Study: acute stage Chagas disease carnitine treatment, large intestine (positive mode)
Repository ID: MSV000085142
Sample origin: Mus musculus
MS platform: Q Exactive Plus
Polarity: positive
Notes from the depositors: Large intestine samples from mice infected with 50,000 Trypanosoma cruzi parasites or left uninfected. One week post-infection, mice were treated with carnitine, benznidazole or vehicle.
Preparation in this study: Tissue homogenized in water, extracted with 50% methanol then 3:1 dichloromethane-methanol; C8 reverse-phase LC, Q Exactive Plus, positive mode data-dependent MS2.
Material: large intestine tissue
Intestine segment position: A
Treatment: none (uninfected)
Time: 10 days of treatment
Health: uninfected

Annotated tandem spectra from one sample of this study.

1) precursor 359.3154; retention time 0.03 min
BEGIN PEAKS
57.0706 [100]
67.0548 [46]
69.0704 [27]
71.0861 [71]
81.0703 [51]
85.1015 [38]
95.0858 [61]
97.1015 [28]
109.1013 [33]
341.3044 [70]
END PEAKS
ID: Ion C21H43O4+, likely [M+H]+ of C21H42O4; structure open. Class: Glycerolipids.
Peak assignments: m/z 57.0706 C4H9+; m/z 67.0548 C5H7+; m/z 69.0704 C5H9+; m/z 71.0861 C5H11+; m/z 81.0703 C6H9+; m/z 85.1015 C6H13+; m/z 95.0858 C7H11+; m/z 97.1015 C7H13+; m/z 109.1013 C8H13+; m/z 341.3044 C21H41O3+ loss of H2O

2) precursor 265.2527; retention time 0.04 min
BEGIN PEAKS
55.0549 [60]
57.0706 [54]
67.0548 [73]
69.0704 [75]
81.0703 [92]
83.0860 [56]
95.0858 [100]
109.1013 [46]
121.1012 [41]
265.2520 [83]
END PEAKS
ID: Ion formula C18H33O+; adduct and structure open. Class: Fatty Acyls.
Peak assignments: m/z 55.0549 C4H7+; m/z 57.0706 C4H9+; m/z 67.0548 C5H7+; m/z 69.0704 C5H9+; m/z 81.0703 C6H9+; m/z 83.0860 C6H11+; m/z 95.0858 C7H11+; m/z 109.1013 C8H13+; m/z 121.1012 C9H13+; m/z 265.2520 precursor

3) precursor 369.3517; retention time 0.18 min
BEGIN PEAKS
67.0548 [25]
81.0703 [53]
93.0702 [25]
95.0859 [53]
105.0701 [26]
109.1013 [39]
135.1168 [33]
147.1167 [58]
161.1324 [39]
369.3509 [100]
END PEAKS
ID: Ion formula C27H45+; adduct and structure open.
Peak assignments: m/z 67.0548 C5H7+; m/z 81.0703 C6H9+; m/z 93.0702 C7H9+; m/z 95.0859 C7H11+; m/z 105.0701 C8H9+; m/z 109.1013 C8H13+; m/z 135.1168 C10H15+; m/z 147.1167 C11H15+; m/z 161.1324 C12H17+; m/z 369.3509 precursor

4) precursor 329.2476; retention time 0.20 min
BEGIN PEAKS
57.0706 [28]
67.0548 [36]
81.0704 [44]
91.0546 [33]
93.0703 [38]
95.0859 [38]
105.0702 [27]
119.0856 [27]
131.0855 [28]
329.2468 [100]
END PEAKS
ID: Ion formula C22H33O2+; adduct and structure open.
Peak assignments: m/z 57.0706 C4H9+; m/z 67.0548 C5H7+; m/z 81.0704 C6H9+; m/z 91.0546 C7H7+; m/z 93.0703 C7H9+; m/z 95.0859 C7H11+; m/z 105.0702 C8H9+; m/z 119.0856 C9H11+; m/z 131.0855 C10H11+; m/z 329.2468 precursor

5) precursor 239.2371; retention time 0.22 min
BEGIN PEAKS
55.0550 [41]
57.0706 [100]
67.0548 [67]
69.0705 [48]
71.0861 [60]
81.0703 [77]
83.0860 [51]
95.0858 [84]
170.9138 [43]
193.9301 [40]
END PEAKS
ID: Ion formula C16H31O+; adduct and structure open. Class: Fatty Acyls.
Peak assignments: m/z 55.0550 C4H7+; m/z 57.0706 C4H9+; m/z 67.0548 C5H7+; m/z 69.0705 C5H9+; m/z 71.0861 C5H11+; m/z 81.0703 C6H9+; m/z 83.0860 C6H11+; m/z 95.0858 C7H11+

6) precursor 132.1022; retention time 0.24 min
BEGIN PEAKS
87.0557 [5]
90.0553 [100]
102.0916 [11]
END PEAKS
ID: Ion C6H14NO2+, likely [M+H]+ of C6H13NO2; structure open. Class: Carboxylic acids and derivatives.
Peak assignments: m/z 90.0553 C3H8NO2+ loss of C3H6; m/z 102.0916 C5H12NO+ loss of CH2O
Candidates for C6H13NO2 [M+H]+, with the chance of each: 2-(propan-2-ylamino)propanoic acid, CC(C)NC(C)C(=O)O 0.05; Leucine, CC(C)CC(N)C(=O)O 0.05; other 0.90

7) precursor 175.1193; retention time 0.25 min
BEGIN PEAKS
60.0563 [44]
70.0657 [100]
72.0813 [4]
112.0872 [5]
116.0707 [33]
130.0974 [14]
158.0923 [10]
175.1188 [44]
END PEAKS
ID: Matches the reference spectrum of Arginine. Formula C6H14N4O2, ion [M+H]+, structure N=C(N)NCCCC(N)C(=O)O. Stereochemistry is not determined. Compound class: Organic acids and derivatives > Carboxylic acids and derivatives.
Peak assignments: m/z 70.0657 C4H8N+; m/z 72.0813 C4H10N+; m/z 112.0872 C5H10N3+ loss of CH5NO2; m/z 116.0707 C5H10NO2+ (*CCCC(N)C(=O)O); m/z 130.0974 C5H12N3O+ loss of CH3NO; m/z 158.0923 C6H12N3O2+ loss of NH3; m/z 175.1188 precursor

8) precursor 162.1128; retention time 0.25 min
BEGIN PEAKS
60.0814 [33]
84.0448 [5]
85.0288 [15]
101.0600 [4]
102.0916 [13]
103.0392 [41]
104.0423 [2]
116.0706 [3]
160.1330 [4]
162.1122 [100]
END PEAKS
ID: Ion formula C7H16NO3+; adduct and structure open. Class: Organonitrogen compounds.
Peak assignments: m/z 60.0814 C3H10N+; m/z 84.0448 C4H6NO+ loss of C3H10O2; m/z 85.0288 C4H5O2+ loss of C3H11NO; m/z 101.0600 C5H9O2+ loss of C2H7NO; m/z 102.0916 C5H12NO+ loss of C2H4O2; m/z 103.0392 C4H7O3+ loss of C3H9N; m/z 116.0706 C5H10NO2+ loss of C2H6O; m/z 162.1122 precursor

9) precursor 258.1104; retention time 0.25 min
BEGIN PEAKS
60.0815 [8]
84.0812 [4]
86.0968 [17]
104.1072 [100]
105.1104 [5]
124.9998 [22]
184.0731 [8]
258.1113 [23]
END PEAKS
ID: Not annotated.

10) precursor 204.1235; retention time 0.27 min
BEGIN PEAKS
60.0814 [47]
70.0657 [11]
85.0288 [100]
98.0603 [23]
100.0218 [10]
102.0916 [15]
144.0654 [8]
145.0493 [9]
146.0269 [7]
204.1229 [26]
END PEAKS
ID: Ion formula C9H18NO4+; adduct and structure open.
Peak assignments: m/z 60.0814 C3H10N+; m/z 70.0657 C4H8N+; m/z 85.0288 C4H5O2+; m/z 98.0603 C5H8NO+; m/z 102.0916 C5H12NO+; m/z 144.0654 C6H10NO3+ loss of C3H8O; m/z 145.0493 C6H9O4+ loss of C3H9N; m/z 204.1229 precursor

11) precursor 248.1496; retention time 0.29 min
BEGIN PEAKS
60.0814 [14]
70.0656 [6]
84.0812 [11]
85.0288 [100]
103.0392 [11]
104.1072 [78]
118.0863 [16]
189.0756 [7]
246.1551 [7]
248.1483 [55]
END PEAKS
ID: CAR 4:0;O, C11H21NO5, [M+H]+; acylcarnitine by its class-specific fragments.
Peak assignments: m/z 60.0814 C3H10N+; m/z 70.0656 C4H8N+; m/z 84.0812 C5H10N+; m/z 85.0288 C4H5O2+; m/z 103.0392 C4H7O3+; m/z 104.1072 C5H14NO+; m/z 118.0863 C5H12NO2+; m/z 189.0756 C8H13O5+ loss of C3H9N; m/z 248.1483 precursor

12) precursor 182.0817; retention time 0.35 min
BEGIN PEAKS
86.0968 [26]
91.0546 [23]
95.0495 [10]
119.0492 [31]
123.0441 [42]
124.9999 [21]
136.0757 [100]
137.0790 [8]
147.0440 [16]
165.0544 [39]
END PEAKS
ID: Ion formula C9H12NO3+; adduct and structure open. Class: Carboxylic acids and derivatives.
Peak assignments: m/z 91.0546 C7H7+ loss of C2H5NO3; m/z 95.0495 C6H7O+ loss of C3H5NO2; m/z 119.0492 C8H7O+ loss of CH5NO2; m/z 123.0441 C7H7O2+ loss of C2H5NO; m/z 136.0757 C8H10NO+ loss of CH2O2; m/z 147.0440 C9H7O2+ loss of H2O + NH3; m/z 165.0544 C9H9O3+ loss of NH3

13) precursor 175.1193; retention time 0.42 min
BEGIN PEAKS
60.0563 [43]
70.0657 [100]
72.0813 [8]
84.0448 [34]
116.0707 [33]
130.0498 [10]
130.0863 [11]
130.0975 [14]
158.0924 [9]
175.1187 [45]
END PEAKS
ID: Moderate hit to Arginine, N=C(N)NCCCC(N)C(=O)O; C6H14N4O2 as [M+H]+. The formula is firmer than the structure.
Peak assignments: m/z 70.0657 C4H8N+; m/z 72.0813 C4H10N+; m/z 116.0707 C5H10NO2+ loss of CH5N3; m/z 130.0975 C5H12N3O+ loss of CH3NO; m/z 158.0924 C6H12N3O2+ loss of NH3; m/z 175.1187 precursor

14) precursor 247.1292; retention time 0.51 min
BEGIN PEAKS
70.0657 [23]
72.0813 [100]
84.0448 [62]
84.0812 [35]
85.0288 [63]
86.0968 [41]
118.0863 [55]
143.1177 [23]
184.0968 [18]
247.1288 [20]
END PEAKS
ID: Ion C10H19N2O5+, likely [M+H]+ of C10H18N2O5; structure open. Class: Carboxylic acids and derivatives.
Peak assignments: m/z 70.0657 C4H8N+; m/z 72.0813 C4H10N+; m/z 84.0448 C4H6NO+; m/z 84.0812 C5H10N+; m/z 85.0288 C4H5O2+; m/z 86.0968 C5H12N+; m/z 118.0863 C5H12NO2+; m/z 143.1177 C7H15N2O+; m/z 184.0968 C9H14NO3+ loss of CH5NO2; m/z 247.1288 precursor
Candidates for C10H18N2O5 [M+H]+, with the chance of each: gamma-glutamylvaline, CC(C)C(NC(=O)CCC(N)C(=O)O)C(=O)O 0.36; H-glu-val-oh, CC(C)C(NC(=O)C(N)CCC(=O)O)C(=O)O 0.05; 2-amino-5-[[(1S)-1-carboxybutyl]amino]-5-oxopentanoic acid, CCCC(NC(=O)CCC(N)C(=O)O)C(=O)O 0.05; other 0.54

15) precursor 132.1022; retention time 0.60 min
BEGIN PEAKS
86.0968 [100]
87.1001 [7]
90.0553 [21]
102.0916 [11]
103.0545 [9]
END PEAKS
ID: Ion formula C6H14NO2+; adduct and structure open. Class: Carboxylic acids and derivatives. Possibly formed in the source.
Peak assignments: m/z 86.0968 C5H12N+ loss of CH2O2; m/z 90.0553 C3H8NO2+ loss of C3H6; m/z 102.0916 C5H12NO+ loss of CH2O

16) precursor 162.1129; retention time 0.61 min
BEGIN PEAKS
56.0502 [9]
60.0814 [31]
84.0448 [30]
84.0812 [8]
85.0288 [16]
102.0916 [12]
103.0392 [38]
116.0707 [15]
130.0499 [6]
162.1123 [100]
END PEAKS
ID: Ion formula C7H16NO3+; adduct and structure open.
Peak assignments: m/z 56.0502 C3H6N+; m/z 60.0814 C3H10N+; m/z 84.0448 C4H6NO+ loss of C3H10O2; m/z 84.0812 C5H10N+ loss of C2H6O3; m/z 85.0288 C4H5O2+ loss of C3H11NO; m/z 102.0916 C5H12NO+ loss of C2H4O2; m/z 103.0392 C4H7O3+ loss of C3H9N; m/z 116.0707 C5H10NO2+ loss of C2H6O; m/z 162.1123 precursor

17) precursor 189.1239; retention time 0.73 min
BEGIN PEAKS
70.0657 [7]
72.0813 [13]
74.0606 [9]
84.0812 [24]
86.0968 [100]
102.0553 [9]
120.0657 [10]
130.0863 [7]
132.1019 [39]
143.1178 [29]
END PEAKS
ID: Ion C8H17N2O3+, likely [M+H]+ of C8H16N2O3; structure open.
Peak assignments: m/z 70.0657 C4H8N+; m/z 72.0813 C4H10N+; m/z 74.0606 C3H8NO+; m/z 84.0812 C5H10N+; m/z 86.0968 C5H12N+; m/z 102.0553 C4H8NO2+ loss of C4H9NO; m/z 120.0657 C4H10NO3+ loss of C4H7N; m/z 130.0863 C6H12NO2+ loss of C2H5NO; m/z 132.1019 C6H14NO2+ loss of C2H3NO; m/z 143.1178 C7H15N2O+ loss of CH2O2

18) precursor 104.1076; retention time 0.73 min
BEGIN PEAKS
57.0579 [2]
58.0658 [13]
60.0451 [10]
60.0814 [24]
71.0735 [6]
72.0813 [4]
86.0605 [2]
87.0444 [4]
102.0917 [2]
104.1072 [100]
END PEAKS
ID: Ion formula C5H14NO+; adduct and structure open.
Peak assignments: m/z 58.0658 C3H8N+ loss of C2H6O; m/z 60.0451 C2H6NO+ loss of C3H8; m/z 60.0814 C3H10N+ loss of C2H4O; m/z 72.0813 C4H10N+ loss of CH4O; m/z 104.1072 precursor

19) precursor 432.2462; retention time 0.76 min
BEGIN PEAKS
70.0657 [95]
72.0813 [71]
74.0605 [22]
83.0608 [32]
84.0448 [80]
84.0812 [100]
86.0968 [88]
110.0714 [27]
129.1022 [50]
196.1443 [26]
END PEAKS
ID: Ion C18H34N5O7+, likely [M+H]+ of C18H33N5O7; structure open.
Peak assignments: m/z 70.0657 C4H8N+; m/z 72.0813 C4H10N+; m/z 74.0605 C3H8NO+; m/z 83.0608 C4H7N2+; m/z 84.0448 C4H6NO+; m/z 84.0812 C5H10N+; m/z 86.0968 C5H12N+; m/z 110.0714 C5H8N3+; m/z 129.1022 C6H13N2O+; m/z 196.1443 C10H18N3O+
Candidates for C18H33N5O7 [M+H]+, with the chance of each: CC(C)CC(NC(=O)C(N)CCC(N)=O)C(=O)NC(C)C(=O)NC(C(=O)O)C(C)O (in silico) 0.14; CCC(C)C(NC(=O)C(N)CCC(N)=O)C(=O)NC(C)C(=O)NC(C(=O)O)C(C)O (in silico) 0.04; other 0.82

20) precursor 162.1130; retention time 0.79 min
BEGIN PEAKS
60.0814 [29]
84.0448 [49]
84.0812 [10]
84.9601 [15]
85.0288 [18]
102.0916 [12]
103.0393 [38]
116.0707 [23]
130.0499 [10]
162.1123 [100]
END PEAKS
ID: Ion formula C7H16NO3+; adduct and structure open.
Peak assignments: m/z 60.0814 C3H10N+; m/z 84.0448 C4H6NO+ loss of C3H10O2; m/z 84.0812 C5H10N+ loss of C2H6O3; m/z 85.0288 C4H5O2+ loss of C3H11NO; m/z 102.0916 C5H12NO+ loss of C2H4O2; m/z 103.0393 C4H7O3+ loss of C3H9N; m/z 116.0707 C5H10NO2+ loss of C2H6O; m/z 162.1123 precursor

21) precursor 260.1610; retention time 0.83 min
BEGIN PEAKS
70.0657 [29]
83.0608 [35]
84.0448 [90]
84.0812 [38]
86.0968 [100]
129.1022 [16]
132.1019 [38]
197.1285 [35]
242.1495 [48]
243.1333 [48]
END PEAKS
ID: Ion C11H22N3O4+, likely [M+H]+ of C11H21N3O4; structure open. Class: Carboxylic acids and derivatives.
Peak assignments: m/z 70.0657 C4H8N+; m/z 83.0608 C4H7N2+; m/z 84.0448 C4H6NO+; m/z 84.0812 C5H10N+; m/z 86.0968 C5H12N+; m/z 129.1022 C6H13N2O+; m/z 132.1019 C6H14NO2+; m/z 197.1285 C10H17N2O2+ loss of CH5NO2; m/z 242.1495 C11H20N3O3+ loss of H2O; m/z 243.1333 C11H19N2O4+ loss of NH3
Candidates for C11H21N3O4 [M+H]+, with the chance of each: Gln-Ile, CCC(C)C(NC(=O)C(N)CCC(N)=O)C(=O)O 0.10; Gln-Leu, CC(C)CC(NC(=O)C(N)CCC(N)=O)C(=O)O 0.06; other 0.84

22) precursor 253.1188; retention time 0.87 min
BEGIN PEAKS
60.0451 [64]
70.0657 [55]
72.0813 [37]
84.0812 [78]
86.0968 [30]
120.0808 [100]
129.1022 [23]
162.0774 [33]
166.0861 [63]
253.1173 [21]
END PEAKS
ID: Level 3: C12H16N2O4 | [M+H]+ | Ser-phe or isomer | C(=O)(O)C(Cc1ccccc1)NC(=O)C(N)CO. Class: Organic acids and derivatives > Carboxylic acids and derivatives.
Peak assignments: m/z 60.0451 C2H6NO+; m/z 70.0657 C4H8N+; m/z 72.0813 C4H10N+; m/z 84.0812 C5H10N+; m/z 86.0968 C5H12N+; m/z 120.0808 C8H10N+; m/z 129.1022 C6H13N2O+; m/z 166.0861 C9H12NO2+ loss of C3H5NO2; m/z 253.1173 precursor

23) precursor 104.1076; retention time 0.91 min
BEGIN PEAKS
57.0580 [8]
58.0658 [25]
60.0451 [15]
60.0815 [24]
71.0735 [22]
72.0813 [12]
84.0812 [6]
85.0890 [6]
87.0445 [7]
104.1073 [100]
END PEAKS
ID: Ion formula C5H14NO+; adduct and structure open.
Peak assignments: m/z 58.0658 C3H8N+ loss of C2H6O; m/z 60.0451 C2H6NO+ loss of C3H8; m/z 60.0815 C3H10N+ loss of C2H4O; m/z 72.0813 C4H10N+ loss of CH4O; m/z 104.1073 precursor

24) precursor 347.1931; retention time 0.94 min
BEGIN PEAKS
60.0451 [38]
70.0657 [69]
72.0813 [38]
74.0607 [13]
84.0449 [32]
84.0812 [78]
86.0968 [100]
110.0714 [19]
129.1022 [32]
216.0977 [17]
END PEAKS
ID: Ion C14H27N4O6+, likely [M+H]+ of C14H26N4O6; structure open.
Peak assignments: m/z 60.0451 C2H6NO+; m/z 70.0657 C4H8N+; m/z 72.0813 C4H10N+; m/z 74.0607 C3H8NO+; m/z 84.0449 C4H6NO+; m/z 84.0812 C5H10N+; m/z 86.0968 C5H12N+; m/z 110.0714 C5H8N3+; m/z 129.1022 C6H13N2O+; m/z 216.0977 C8H14N3O4+

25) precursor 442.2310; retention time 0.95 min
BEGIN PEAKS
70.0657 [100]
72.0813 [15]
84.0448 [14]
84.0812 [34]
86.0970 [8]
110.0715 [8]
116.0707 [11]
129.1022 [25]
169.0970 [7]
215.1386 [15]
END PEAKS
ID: Ion C19H32N5O7+, likely [M+H]+ of C19H31N5O7; structure open. Class: Polypeptides.
Peak assignments: m/z 70.0657 C4H8N+; m/z 72.0813 C4H10N+; m/z 84.0448 C4H6NO+; m/z 84.0812 C5H10N+; m/z 86.0970 C5H12N+; m/z 110.0715 C5H8N3+; m/z 116.0707 C5H10NO2+; m/z 129.1022 C6H13N2O+; m/z 169.0970 C8H13N2O2+; m/z 215.1386 C10H19N2O3+

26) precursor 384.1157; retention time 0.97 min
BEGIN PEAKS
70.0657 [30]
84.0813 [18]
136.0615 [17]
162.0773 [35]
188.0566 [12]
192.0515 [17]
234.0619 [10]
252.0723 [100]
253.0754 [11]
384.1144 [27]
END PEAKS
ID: Level 3: C14H17N5O8 | [M+H]+ | S-N6-succinyladenosine or isomer | O=C(O)CC(Nc1ncnc2c1ncn2C1OC(CO)C(O)C1O)C(=O)O. Class: Nucleosides, nucleotides, and analogues > Purine nucleosides.

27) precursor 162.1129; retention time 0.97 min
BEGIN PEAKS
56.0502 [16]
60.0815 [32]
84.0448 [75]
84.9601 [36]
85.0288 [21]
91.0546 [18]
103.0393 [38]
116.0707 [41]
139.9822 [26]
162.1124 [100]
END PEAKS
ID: Ion formula C7H16NO3+; adduct and structure open.
Peak assignments: m/z 56.0502 C3H6N+; m/z 60.0815 C3H10N+; m/z 84.0448 C4H6NO+ loss of C3H10O2; m/z 85.0288 C4H5O2+ loss of C3H11NO; m/z 91.0546 C7H7+ loss of H9NO3; m/z 103.0393 C4H7O3+ loss of C3H9N; m/z 116.0707 C5H10NO2+ loss of C2H6O; m/z 162.1124 precursor

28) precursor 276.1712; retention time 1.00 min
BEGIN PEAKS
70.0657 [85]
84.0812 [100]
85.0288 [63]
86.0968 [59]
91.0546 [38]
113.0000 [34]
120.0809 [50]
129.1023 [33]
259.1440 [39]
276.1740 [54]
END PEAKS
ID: Unknown.

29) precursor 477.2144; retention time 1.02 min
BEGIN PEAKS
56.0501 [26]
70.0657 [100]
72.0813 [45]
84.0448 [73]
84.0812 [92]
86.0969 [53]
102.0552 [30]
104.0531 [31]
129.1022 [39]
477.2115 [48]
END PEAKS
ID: Ion formula C18H33N6O7S+; adduct and structure open. Class: Polypeptides.
Peak assignments: m/z 56.0501 C3H6N+; m/z 70.0657 C4H8N+; m/z 72.0813 C4H10N+; m/z 84.0448 C4H6NO+; m/z 84.0812 C5H10N+; m/z 86.0969 C5H12N+; m/z 102.0552 C4H8NO2+; m/z 104.0531 C4H10NS+; m/z 129.1022 C6H13N2O+; m/z 477.2115 precursor

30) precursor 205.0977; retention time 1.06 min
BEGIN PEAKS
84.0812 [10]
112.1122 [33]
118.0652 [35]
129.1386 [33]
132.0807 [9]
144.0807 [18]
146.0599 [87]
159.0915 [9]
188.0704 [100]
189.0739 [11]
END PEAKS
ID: Formula C11H12N2O2, ion [M+H]+. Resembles Tryptophan (NC(Cc1c[nH]c2ccccc12)C(=O)O) but not peak for peak; possibly an isomer. Alternative with the same formula: O=C(O)CNCc1c[nH]c2ccccc12.
Peak assignments: m/z 118.0652 C8H8N+ loss of C3H5NO2; m/z 132.0807 C9H10N+ loss of C2H3NO2; m/z 144.0807 C10H10N+ loss of CH3NO2; m/z 146.0599 C9H8NO+ loss of C2H5NO; m/z 159.0915 C10H11N2+ loss of CH2O2; m/z 188.0704 C11H10NO2+ loss of NH3

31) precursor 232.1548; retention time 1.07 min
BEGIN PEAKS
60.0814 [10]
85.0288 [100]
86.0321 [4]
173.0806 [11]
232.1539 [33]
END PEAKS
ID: CAR 4:0, C11H21NO4, [M+H]+ (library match).
Peak assignments: m/z 60.0814 C3H10N+; m/z 85.0288 C4H5O2+; m/z 173.0806 C8H13O4+ loss of C3H9N; m/z 232.1539 precursor

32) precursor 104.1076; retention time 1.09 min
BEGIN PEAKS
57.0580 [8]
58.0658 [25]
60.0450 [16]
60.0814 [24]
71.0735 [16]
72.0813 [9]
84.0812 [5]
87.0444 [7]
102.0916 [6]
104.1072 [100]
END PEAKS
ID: Ion formula C5H14NO+; adduct and structure open.
Peak assignments: m/z 58.0658 C3H8N+ loss of C2H6O; m/z 60.0450 C2H6NO+ loss of C3H8; m/z 60.0814 C3H10N+ loss of C2H4O; m/z 72.0813 C4H10N+ loss of CH4O; m/z 104.1072 precursor

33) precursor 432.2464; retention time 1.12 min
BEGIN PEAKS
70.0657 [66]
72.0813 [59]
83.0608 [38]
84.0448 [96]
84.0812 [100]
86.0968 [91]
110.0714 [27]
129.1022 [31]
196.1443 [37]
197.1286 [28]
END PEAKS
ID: Ion C18H34N5O7+, likely [M+H]+ of C18H33N5O7; structure open.
Peak assignments: m/z 70.0657 C4H8N+; m/z 72.0813 C4H10N+; m/z 83.0608 C4H7N2+; m/z 84.0448 C4H6NO+; m/z 84.0812 C5H10N+; m/z 86.0968 C5H12N+; m/z 110.0714 C5H8N3+; m/z 129.1022 C6H13N2O+; m/z 196.1443 C10H18N3O+; m/z 197.1286 C10H17N2O2+
Candidates for C18H33N5O7 [M+H]+, with the chance of each: CC(C)CC(NC(=O)C(N)CCC(N)=O)C(=O)NC(C)C(=O)NC(C(=O)O)C(C)O (in silico) 0.14; CCC(C)C(NC(=O)C(N)CCC(N)=O)C(=O)NC(C)C(=O)NC(C(=O)O)C(C)O (in silico) 0.04; other 0.82

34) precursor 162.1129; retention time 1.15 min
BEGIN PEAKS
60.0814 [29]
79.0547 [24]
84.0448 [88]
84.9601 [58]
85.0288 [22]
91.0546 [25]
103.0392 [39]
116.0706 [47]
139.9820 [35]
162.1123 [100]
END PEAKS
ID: Ion formula C7H16NO3+; adduct and structure open.
Peak assignments: m/z 60.0814 C3H10N+; m/z 79.0547 C6H7+ loss of CH9NO3; m/z 84.0448 C4H6NO+ loss of C3H10O2; m/z 85.0288 C4H5O2+ loss of C3H11NO; m/z 91.0546 C7H7+ loss of H9NO3; m/z 103.0392 C4H7O3+ loss of C3H9N; m/z 116.0706 C5H10NO2+ loss of C2H6O; m/z 162.1123 precursor

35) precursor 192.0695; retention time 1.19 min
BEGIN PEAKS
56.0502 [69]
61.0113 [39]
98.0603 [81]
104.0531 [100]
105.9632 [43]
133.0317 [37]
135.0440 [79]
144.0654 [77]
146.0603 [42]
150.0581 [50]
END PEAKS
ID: [M+H]+ of C7H13NO3S: N-acetyl-dl-methionine, CSCCC(NC(C)=O)C(=O)O. Class: Carboxylic acids and derivatives.
Peak assignments: m/z 56.0502 C3H6N+; m/z 61.0113 C2H5S+; m/z 98.0603 C5H8NO+ loss of C2H6O2S; m/z 104.0531 C4H10NS+ loss of C3H4O3; m/z 133.0317 C5H9O2S+ (*C(CCSC)C(=O)O); m/z 144.0654 C6H10NO3+ loss of CH4S; m/z 150.0581 C5H12NO2S+ loss of C2H2O
Candidates for C7H13NO3S [M+H]+, with the chance of each: N-acetyl-dl-methionine, CSCCC(NC(C)=O)C(=O)O 0.95; other 0.05

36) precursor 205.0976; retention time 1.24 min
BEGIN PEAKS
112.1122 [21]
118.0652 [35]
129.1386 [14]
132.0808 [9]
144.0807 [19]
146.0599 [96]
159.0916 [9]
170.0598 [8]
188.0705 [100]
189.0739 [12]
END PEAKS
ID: Neutral formula C11H12N2O2 ([M+H]+); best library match Tryptophan, SMILES c1[nH]c2ccccc2c1CC(N)C(=O)O. Compound class: Indoles and derivatives.
Peak assignments: m/z 118.0652 C8H8N+ (*c1c[nH]c2ccccc12); m/z 132.0808 C9H10N+ (*Cc1c[nH]c2ccccc12); m/z 144.0807 C10H10N+ loss of CH3NO2; m/z 146.0599 C9H8NO+ loss of C2H5NO; m/z 159.0916 C10H11N2+ tryptophan immonium; m/z 170.0598 C11H8NO+ loss of H2O + NH3; m/z 188.0705 C11H10NO2+ loss of NH3

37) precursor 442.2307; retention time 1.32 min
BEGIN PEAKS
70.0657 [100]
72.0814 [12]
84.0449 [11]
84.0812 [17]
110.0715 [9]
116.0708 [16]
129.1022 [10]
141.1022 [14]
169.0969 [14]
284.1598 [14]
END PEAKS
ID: Ion C19H32N5O7+, likely [M+H]+ of C19H31N5O7; structure open. Class: Polypeptides.
Peak assignments: m/z 70.0657 C4H8N+; m/z 72.0814 C4H10N+; m/z 84.0449 C4H6NO+; m/z 84.0812 C5H10N+; m/z 110.0715 C5H8N3+; m/z 116.0708 C5H10NO2+; m/z 129.1022 C6H13N2O+; m/z 141.1022 C7H13N2O+; m/z 169.0969 C8H13N2O2+; m/z 284.1598 C13H22N3O4+

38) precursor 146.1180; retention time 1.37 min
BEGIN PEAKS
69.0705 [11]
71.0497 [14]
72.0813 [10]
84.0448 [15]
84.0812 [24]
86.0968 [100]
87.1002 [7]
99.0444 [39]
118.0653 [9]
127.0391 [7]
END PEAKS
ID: Ion formula C7H16NO2+; adduct and structure open. Class: Carboxylic acids and derivatives.
Peak assignments: m/z 69.0705 C5H9+ loss of C2H7NO2; m/z 71.0497 C4H7O+ loss of C3H9NO; m/z 72.0813 C4H10N+ loss of C3H6O2; m/z 84.0448 C4H6NO+ loss of C3H10O; m/z 84.0812 C5H10N+ loss of C2H6O2; m/z 86.0968 C5H12N+ loss of C2H4O2
